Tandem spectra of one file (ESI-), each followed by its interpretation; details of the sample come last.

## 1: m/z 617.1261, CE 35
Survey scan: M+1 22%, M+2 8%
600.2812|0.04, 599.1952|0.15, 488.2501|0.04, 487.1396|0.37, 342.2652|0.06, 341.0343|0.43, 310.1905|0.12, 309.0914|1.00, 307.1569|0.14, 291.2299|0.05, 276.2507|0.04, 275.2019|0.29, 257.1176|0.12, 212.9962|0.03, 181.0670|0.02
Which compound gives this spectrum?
Best formula C19H32N4O15P2 as [M-H]-; not identified further. It comes off at 1238 s.

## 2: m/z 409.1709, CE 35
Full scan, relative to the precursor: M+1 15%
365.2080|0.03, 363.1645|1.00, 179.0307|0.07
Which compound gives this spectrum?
Composition C17H29O11-; not identified further. Estimated probability 0.97. It comes off at 1519 s.
Peak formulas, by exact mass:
363.1645 = C16H27O9- (CH2O2 lost)

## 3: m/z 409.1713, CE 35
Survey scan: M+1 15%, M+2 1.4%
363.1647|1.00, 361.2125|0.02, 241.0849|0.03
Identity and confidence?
Composition C17H29O11-; not identified further. Estimated probability 0.95. It comes off at 1755 s.
Peak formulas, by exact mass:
363.1647 = C16H27O9- (CH2O2 lost)

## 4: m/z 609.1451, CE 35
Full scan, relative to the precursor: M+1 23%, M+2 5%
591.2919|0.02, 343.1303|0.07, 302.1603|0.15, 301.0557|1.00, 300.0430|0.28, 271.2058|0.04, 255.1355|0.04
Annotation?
Composition C27H29O16-; not identified further. Estimated probability 0.95. It comes off at 2534 s.
Peak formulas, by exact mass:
301.0557 = C12H13O9-

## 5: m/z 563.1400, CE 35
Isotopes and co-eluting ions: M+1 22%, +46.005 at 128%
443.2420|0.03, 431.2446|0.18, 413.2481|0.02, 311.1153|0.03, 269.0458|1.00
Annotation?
Composition C26H27O14-; not identified further. Estimated probability 0.99. It comes off at 2719 s.
Peak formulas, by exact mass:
269.0458 = C15H9O5-
Ranked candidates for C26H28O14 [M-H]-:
Apiin, O=c1cc(-c2ccc(O)cc2)oc2cc(OC3OC(CO)C(O)C(O)C3OC3OCC(O)(CO)C3O)cc(O)c12 (13%)
other (87%)

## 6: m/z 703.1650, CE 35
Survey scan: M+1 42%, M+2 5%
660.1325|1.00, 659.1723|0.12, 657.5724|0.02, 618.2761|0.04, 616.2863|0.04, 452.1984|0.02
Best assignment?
Ion C28H32FN2O18-; neutral C28H33FN2O18, RDBE 13; structure open. It comes off at 3881 s.
Peak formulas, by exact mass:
659.1723 = C27H32FN2O16- (CO2 lost)
660.1325 = C27H29FO18-•

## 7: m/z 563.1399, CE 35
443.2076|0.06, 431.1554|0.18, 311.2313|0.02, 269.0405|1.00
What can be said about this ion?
Ion C26H27O14-, likely [M-H]- of C26H28O14; structure open. Estimated probability 0.91. It comes off at 4100 s.
Ranked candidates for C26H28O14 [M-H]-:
Apiin, O=c1cc(-c2ccc(O)cc2)oc2cc(OC3OC(CO)C(O)C(O)C3OC3OCC(O)(CO)C3O)cc(O)c12 (30%)
O=c1cc(-c2ccc(O)cc2)oc2cc(OC3OC(CO)C(OC4OCC(O)(CO)C4O)C(O)C3O)cc(O)c12 (5%)
O=c1cc(-c2ccc(OC3OC(CO)C(OC4OC(CO)C(O)C4O)C(O)C3O)cc2)oc2cc(O)cc(O)c12 (4%)
lucidin 3-O-beta-primveroside, O=C1c2ccccc2C(=O)c2c1cc(OC1OC(COC3OCC(O)C(O)C3O)C(O)C(O)C1O)c(CO)c2O (4%)
O=c1cc(-c2ccc(O)cc2)oc2cc(OC3OC(CO)C(O)C(O)C3OC3OCC(O)C(O)C3O)cc(O)c12 (3%)
other (54%)

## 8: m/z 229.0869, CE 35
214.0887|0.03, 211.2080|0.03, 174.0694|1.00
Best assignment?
Composition C14H13O3-; not identified further. Estimated probability 0.97. It comes off at 4530 s.
Peak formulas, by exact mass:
174.0694 = C11H10O2-•

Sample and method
Listed for the study as a whole: Petroselinum crispum, blank sample
Acquired on: LTQ-FT (Thermo Fisher Scientific)
Sample metadata: tissue: shoot; organism: Petroselinum crispum; cultivar: Paramount
Data set: LC-MS analysis of parsley
Accession: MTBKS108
